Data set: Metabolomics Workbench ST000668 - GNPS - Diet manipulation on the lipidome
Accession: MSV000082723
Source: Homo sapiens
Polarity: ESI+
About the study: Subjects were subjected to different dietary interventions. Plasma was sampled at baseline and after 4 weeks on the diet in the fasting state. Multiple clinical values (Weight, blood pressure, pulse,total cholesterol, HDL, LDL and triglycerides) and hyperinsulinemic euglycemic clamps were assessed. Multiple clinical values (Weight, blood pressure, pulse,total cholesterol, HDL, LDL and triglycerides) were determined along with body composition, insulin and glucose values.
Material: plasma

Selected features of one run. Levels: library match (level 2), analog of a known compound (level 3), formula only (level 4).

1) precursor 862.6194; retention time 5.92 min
184.073 [4]
252.267 [2] C17H34N+
264.268 [29] C18H34N+
282.278 [4] C18H36NO+
352.356 [15]
449.338 [14]
490.494 [3] C33H64NO+
502.496 [13] C34H64NO+
504.506 [2]
520.506 [94] C34H66NO2+
538.516 [15]
682.562 [5] C40H76NO7+
700.567 [1]
802.537 [5]
803.560 [1]
804.548 [17]
844.608 [89]
862.621 [100] precursor
Call: Tentative: Hex2Cer 18:1;O2/16:0 (C46H87NO13, [M+H]+).

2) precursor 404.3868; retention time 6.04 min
57.069 [4] C4H9+
119.088 [6]
121.104 [4]
123.124 [6]
133.103 [8]
135.116 [26] C10H15+
139.110 [5] C9H15O+
147.116 [41] C11H15+
161.132 [15] C12H17+
175.145 [9]
179.179 [4]
189.161 [5]
201.159 [7]
215.170 [4]
259.239 [5] C19H31+
369.350 [100] C27H45+ (H2O + NH3 lost)
369.391 [4]
404.392 [6] precursor
Call: The ion is C27H50NO+. Likely class: Steroids and steroid derivatives.

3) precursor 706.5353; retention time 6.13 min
124.999 [1]
184.073 [100] C5H15NO4P+
185.075 [2]
186.077 [1]
685.556 [2]
703.447 [2]
703.570 [74]
706.535 [94] precursor
Call: Fragments are those of a phosphatidylcholine. Mass fits PC 30:0, C38H76NO8P, as [M+H]+. Only the total of carbons and double bonds is known.

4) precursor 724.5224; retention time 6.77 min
203.179 [1]
266.283 [1]
269.226 [1]
279.268 [1]
361.274 [36] C23H37O3+
364.261 [19]
438.297 [1]
484.282 [3] C25H43NO6P+
583.507 [11] C39H67O3+
706.513 [1]
722.206 [1]
724.526 [100] precursor
Call: The ion is C41H75NO7P+. Likely class: Glycerophospholipids.

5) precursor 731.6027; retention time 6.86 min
184.073 [40] C5H15NO4P+
577.516 [9]
713.591 [1]
718.565 [11]
729.257 [1]
731.601 [100] precursor
Call: Lipid: SM 36:1;O2 (C41H83N2O6P, [M+H]+).

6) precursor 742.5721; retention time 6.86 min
184.073 [36] C5H15NO4P+
502.328 [1]
601.515 [1]
731.601 [1]
734.566 [35]
742.570 [100] precursor
Call: Level 3: PC O-34:3 | C42H80NO7P | [M+H]+. Sum composition; the individual chains are not resolved.

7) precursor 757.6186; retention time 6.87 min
184.073 [31] C5H15NO4P+
361.272 [3] C23H37O3+
387.291 [1]
390.275 [2]
609.519 [2]
739.608 [1]
744.584 [3]
745.591 [7]
750.539 [13]
755.196 [1]
757.617 [100] precursor
Call: Level 3: SM 38:2;O2 | C43H85N2O6P | [M+H]+.

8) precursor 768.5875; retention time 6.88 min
184.073 [33] C5H15NO4P+
627.532 [2] C41H71O4+
745.595 [1]
750.538 [1]
757.617 [19]
760.580 [2]
766.121 [1]
768.583 [100] precursor
Call: [M+H]+ of PC O-36:4, C44H82NO7P (rule-based lipid annotation). Sum composition; the individual chains are not resolved.

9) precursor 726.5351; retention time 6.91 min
292.299 [1]
305.282 [1]
337.272 [33] C21H37O3+
339.287 [1]
361.269 [1]
362.275 [2]
363.283 [3]
364.260 [1]
365.262 [1]
366.266 [1]
390.275 [15] C20H41NO4P+
460.280 [2] C23H43NO6P+
464.313 [1]
585.520 [27] C39H69O3+
708.531 [1]
726.538 [100] precursor
Call: [M+H]+ of PE O-36:4, C41H76NO7P.

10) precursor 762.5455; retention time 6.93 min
124.999 [2]
184.073 [100] C5H15NO4P+
185.076 [29]
186.077 [11]
760.145 [6]
760.581 [4]
Call: ether phosphatidylcholine; PC O-36:7; C44H76NO7P; [M+H]+.

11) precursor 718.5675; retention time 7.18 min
184.073 [32] C5H15NO4P+
252.268 [3] C17H34N+
264.268 [26] C18H34N+
282.279 [3] C18H36NO+
478.328 [1]
504.512 [1]
516.511 [2] C35H66NO+
534.522 [15] C35H68NO2+
552.532 [1]
577.518 [1] C37H69O4+
718.572 [100] precursor
Call: [M+H]+ of PC O-32:1, C40H80NO7P.

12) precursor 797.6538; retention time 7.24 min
184.073 [100] C5H15NO4P+
185.076 [4]
264.268 [8] C18H34N+
534.522 [18] C35H68NO2+
625.512 [5]
749.505 [7]
786.596 [48]
787.599 [10]
795.081 [3]
Call: The ion is C46H90N2O6P+. Likely class: Sphingolipids.

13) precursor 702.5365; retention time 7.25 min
135.116 [1]
184.072 [1]
265.252 [1]
266.283 [2]
279.267 [2]
308.289 [1]
311.256 [2]
313.272 [9] C19H37O3+
339.288 [55] C21H39O3+
364.259 [22] C18H39NO4P+
390.275 [4] C20H41NO4P+
438.292 [1]
462.296 [3] C23H45NO6P+
561.519 [14] C37H69O3+
684.521 [1]
702.539 [100] precursor
Call: The ion is C39H77NO7P+. Likely class: Glycerophospholipids.

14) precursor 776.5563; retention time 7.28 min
184.072 [5] C5H15NO4P+
185.075 [1]
294.315 [1]
307.298 [1] C21H39O+
339.288 [1]
385.272 [27]
387.287 [1]
392.291 [12]
508.279 [2] C27H43NO6P+
561.523 [1]
614.554 [2]
635.536 [7]
702.538 [5]
718.570 [1]
755.571 [3]
758.543 [1]
774.090 [1]
776.563 [100] precursor
Call: The ion is C45H79NO7P+.

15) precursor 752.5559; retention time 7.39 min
184.073 [4] C5H15NO4P+
203.178 [1]
269.225 [1]
294.314 [1]
307.299 [1] C21H39O+
361.273 [31] C23H37O3+
389.303 [1]
392.292 [18]
466.327 [1]
484.280 [3] C25H43NO6P+
605.549 [1]
611.537 [10] C41H71O3+
734.542 [1]
746.602 [22]
750.149 [1]
752.555 [100] precursor
Call: The ion is C43H79NO7P+. Likely class: Glycerophospholipids.

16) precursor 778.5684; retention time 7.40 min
184.073 [57] C5H15NO4P+
361.272 [9] C23H37O3+
387.288 [21] C25H39O3+
389.304 [4]
390.275 [2]
392.291 [9]
418.305 [5] C22H45NO4P+
510.295 [2]
637.553 [14]
720.586 [3]
741.625 [3]
759.566 [7]
759.633 [100]
760.560 [1]
778.571 [97] precursor
Call: The ion is best explained as C45H81NO7P+.

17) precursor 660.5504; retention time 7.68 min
203.179 [2]
263.237 [1]
269.224 [3]
287.236 [4] C20H31O+
311.257 [6] C19H35O3+
313.273 [17] C19H37O3+
337.272 [16] C21H37O3+
339.289 [32] C21H39O3+
355.066 [2]
361.273 [4]
575.501 [100] C37H67O4+ (C4H7NO lost)
593.511 [3]
610.184 [7]
610.537 [20] C37H72NO5+ (C4H2 lost)
625.513 [12] C41H69O4+ (H2O + NH3 lost)
643.527 [11] C41H71O5+ (NH3 lost)
660.554 [21] precursor
Call: Fragments are those of a diacylglycerol. Mass fits DG 38:5, C41H70O5, as [M+NH4]+. Sum composition; the individual chains are not resolved.

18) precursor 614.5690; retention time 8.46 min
151.150 [1]
165.091 [7] C10H13O2+
205.120 [2]
313.272 [18] C19H37O3+
327.292 [7]
341.305 [22] C21H41O3+
429.240 [3]
429.371 [23]
552.508 [1]
573.384 [2]
573.453 [4]
573.464 [4]
573.516 [1]
579.530 [100] C37H71O4+ (H2O + NH3 lost)
587.435 [1]
587.514 [5]
597.559 [1]
614.574 [14] precursor
Call: Level 3: DG 34:0 | C37H72O5 | [M+NH4]+. Sum composition; the individual chains are not resolved.

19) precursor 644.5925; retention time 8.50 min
236.238 [2]
250.254 [1]
252.267 [5] C17H34N+
264.268 [65]
282.279 [8] C18H36NO+
340.356 [1]
383.330 [7]
449.335 [2]
478.385 [7]
492.411 [2]
574.587 [2]
586.586 [10]
604.599 [100]
622.608 [21]
644.591 [97] precursor
Call: Likely formula C40H79NO3 ([M+Na]+, ion C40H79NNaO3+). Likely class: Sphingolipids.

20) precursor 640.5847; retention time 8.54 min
236.236 [4]
252.263 [2]
262.250 [3]
264.268 [27] C18H34N+
282.278 [5] C18H36NO+
313.271 [3]
339.288 [21] C21H39O3+
341.303 [23] C21H41O3+
586.584 [2]
604.538 [3]
604.599 [34]
605.547 [100] C39H73O4+ (H2O + NH3 lost)
612.602 [6]
613.450 [2]
623.552 [2]
630.465 [5]
630.614 [39]
640.581 [27] precursor
Call: The ion is C39H78NO5+. Likely class: Glycerolipids.
